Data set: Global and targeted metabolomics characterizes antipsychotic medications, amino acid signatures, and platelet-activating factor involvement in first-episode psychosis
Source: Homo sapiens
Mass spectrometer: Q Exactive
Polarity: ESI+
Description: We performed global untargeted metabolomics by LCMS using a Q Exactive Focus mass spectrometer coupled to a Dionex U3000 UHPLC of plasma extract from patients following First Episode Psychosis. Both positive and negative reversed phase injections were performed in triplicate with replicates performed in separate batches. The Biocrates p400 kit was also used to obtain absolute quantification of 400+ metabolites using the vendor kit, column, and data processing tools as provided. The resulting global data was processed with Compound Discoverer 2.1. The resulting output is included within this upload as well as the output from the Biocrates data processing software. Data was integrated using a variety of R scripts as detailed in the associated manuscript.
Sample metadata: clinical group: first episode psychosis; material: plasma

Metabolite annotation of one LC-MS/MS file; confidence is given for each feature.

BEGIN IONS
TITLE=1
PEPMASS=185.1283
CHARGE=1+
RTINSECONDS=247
53.003 33
55.055 94 C4H7+
56.965 91
57.070 66 C4H9+
69.034 66 C4H5O+
69.070 74 C5H9+
70.065 175 C4H8N+
98.060 691 C5H8NO+ loss of C4H9NO
99.063 34
100.076 62 C5H10NO+ loss of C4H7NO
125.107 268 C7H13N2+ loss of C2H4O2
126.091 999 C7H12NO+ loss of C2H5NO
127.095 87
143.118 80 C7H15N2O+ loss of C2H2O
167.117 26
185.129 246 C9H17N2O2+ (precursor)
END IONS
Composition C9H17N2O2+; not identified further. Class: Pyrrolidines. Estimated probability 1.00.

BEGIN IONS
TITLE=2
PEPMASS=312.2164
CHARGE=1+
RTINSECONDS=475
56.965 74
57.070 53 C4H9+
67.054 125 C5H7+
81.070 54 C6H9+
85.029 999 C4H5O2+
123.117 133 C9H15+
312.217 604 C17H30NO4+ (precursor)
END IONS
Composition C17H30NO4+; not identified further. Estimated probability 1.00.

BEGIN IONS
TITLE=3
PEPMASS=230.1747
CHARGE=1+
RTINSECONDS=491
51.023 26
53.003 29
55.018 49 C3H3O+
55.055 204 C4H7+
56.965 96
57.070 118 C4H9+
67.054 113 C5H7+
69.070 259 C5H9+
79.054 52 C6H7+
81.070 125 C6H9+
83.085 156 C6H11+
93.070 112 C7H9+
95.049 60
95.085 50 C7H11+
97.065 49 C6H9O+
100.076 22 C5H10NO+
107.086 74 C8H11+
149.133 52
166.159 72
184.169 27
212.164 999 C12H22NO2+ loss of H2O
213.168 136
END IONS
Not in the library, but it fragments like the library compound (CCCC(C)CC(CN)CC(=O)O) offset by +42.0106 = +C2H2O. Likely C12H23NO3, observed as [M+H]+. Treat the relationship as a lead only.

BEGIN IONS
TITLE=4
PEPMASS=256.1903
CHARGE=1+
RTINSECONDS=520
50.016 211 C4H2+•
51.023 372 C4H3+
53.039 276 C4H5+
55.055 123 C4H7+
56.965 598
67.055 53 C5H7+
69.070 370 C5H9+
81.070 67 C6H9+
84.081 117 C5H10N+
86.096 999 C5H12N+
95.049 541 C6H7O+
105.045 79
112.076 550 C6H10NO+
141.000 115
158.027 294
179.054 54
214.090 214
231.995 82
232.929 100
238.180 650 C14H24NO2+ loss of H2O
250.006 198
256.191 316 C14H26NO3+ (precursor)
END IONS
Composition C14H26NO3+; not identified further. Estimated probability 0.93.

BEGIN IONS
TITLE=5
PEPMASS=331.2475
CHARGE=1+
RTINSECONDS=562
55.055 228 C4H7+
57.070 90 C4H9+
67.054 273 C5H7+
69.070 91 C5H9+
71.086 103 C5H11+
79.054 68 C6H7+
81.070 290 C6H9+
85.101 88 C6H13+
91.054 106 C7H7+
93.070 201 C7H9+
95.086 276 C7H11+
97.101 85 C7H13+
99.080 68 C6H11O+
107.086 62 C8H11+
113.096 96 C7H13O+
121.101 118 C9H13+
139.112 73 C9H15O+
147.117 63 C11H15+
277.216 81 C18H29O2+ loss of 3 H2O
278.219 68
295.227 999 C18H31O3+ loss of 2 H2O
296.231 178
END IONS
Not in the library, but it fragments like FA 18:1;O2 offset by +15.9949 = +O. So [M+H]+ of C18H34O5. The scaffold is a hypothesis.

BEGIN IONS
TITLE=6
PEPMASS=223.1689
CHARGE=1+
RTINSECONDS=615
51.023 146 C4H3+
51.940 169
53.003 109 C3HO+
55.055 202 C4H7+
56.965 86
67.054 548 C5H7+
69.070 141 C5H9+
79.054 289 C6H7+
81.070 999 C6H9+
91.054 121 C7H7+
93.070 207 C7H9+
95.049 87 C6H7O+
95.085 633 C7H11+
105.070 94 C8H9+
107.085 186 C8H11+
109.101 445 C8H13+
132.959 103
163.148 138 C12H19+ loss of C2H4O2
187.148 159 C14H19+ loss of 2 H2O
200.973 120
205.158 107 C14H21O+ loss of H2O
223.169 262 C14H23O2+ (precursor)
END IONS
Composition C14H23O2+; not identified further. Estimated probability 1.00.

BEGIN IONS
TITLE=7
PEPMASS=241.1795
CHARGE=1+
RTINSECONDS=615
51.023 179 C4H3+
53.003 80
53.039 68 C4H5+
55.055 574 C4H7+
57.070 176 C4H9+
67.054 618 C5H7+
69.070 252 C5H9+
79.054 464 C6H7+
81.070 999 C6H9+
85.065 64 C5H9O+
91.054 138 C7H7+
93.070 311 C7H9+
95.085 841 C7H11+
105.070 80 C8H9+
107.085 478 C8H11+
109.101 537 C8H13+
111.081 76 C7H11O+
121.101 64 C9H13+
145.101 70 C11H13+ loss of C3H12O3
163.148 157 C12H19+ loss of C2H6O3
187.148 312 C14H19+ loss of 3 H2O
223.169 139 C14H23O2+ loss of H2O
END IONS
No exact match. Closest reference: FA 18:2;O ([M+H]+ 297.2424), shifted by -56.0626 (-C4H8). Likely C14H24O3, observed as [M+H]+. The link is tentative.

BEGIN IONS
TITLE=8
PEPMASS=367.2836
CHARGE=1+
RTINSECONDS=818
53.039 164
55.055 353 C4H7+
57.070 177 C4H9+
65.039 135
67.054 393 C5H7+
69.070 222 C5H9+
71.086 140
79.054 295 C6H7+
81.070 239 C6H9+
83.085 123 C6H11+
91.054 281 C7H7+
93.070 137 C7H9+
95.049 202 C6H7O+
95.085 266 C7H11+
109.101 135 C8H13+
121.101 107 C9H13+
184.073 114
313.252 118 C22H33O+ loss of 3 H2O
331.263 999 C22H35O2+ loss of 2 H2O
332.267 216
349.273 495 C22H37O3+ loss of H2O
350.278 127
END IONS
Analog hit: alprostadil | CCCCCC(O)C=CC1C(O)CC(=O)C1CCCCCCC(=O)O | [M+H-H2O]+ | delta +30.0470 | +C2H6. That gives C22H39O4+. Treat the relationship as a lead only.

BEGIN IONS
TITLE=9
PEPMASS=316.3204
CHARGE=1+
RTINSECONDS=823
53.037 23
57.070 152 C4H9+
69.070 34 C5H9+
70.065 207 C4H8N+
71.085 61 C5H11+
81.070 38
88.076 381 C4H10NO+
102.091 60 C5H12NO+
106.086 158 C4H12NO2+
298.310 38 C19H40NO+ loss of H2O
316.321 999 C19H42NO2+ (precursor)
END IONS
Level 3: related to the [M+H]+ ion of 2,2'-(Tetradecylimino)diethanol, CCCCCCCCCCCCCCN(CCO)CCO, with +CH2 (+14.0157 Da). Formula C19H41NO2, [M+H]+. Suggests one more CH2 (methylated form or homolog).

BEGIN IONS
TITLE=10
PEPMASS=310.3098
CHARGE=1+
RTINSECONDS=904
55.055 383 C4H7+
57.070 504 C4H9+
67.055 92 C5H7+
69.070 431 C5H9+
71.086 69 C5H11+
81.070 291 C6H9+
83.085 355 C6H11+
91.919 62
91.924 128
93.070 85 C7H9+
95.086 103 C7H11+
97.065 65 C6H9O+
97.101 72 C7H13+
97.889 60
107.085 79 C8H11+
115.141 66
135.171 71
215.095 72
275.271 99
290.947 83
293.285 77 C20H37O+ loss of NH3
310.310 999 C20H40NO+ (precursor)
END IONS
Composition C20H40NO+; not identified further. Estimated probability 0.98.
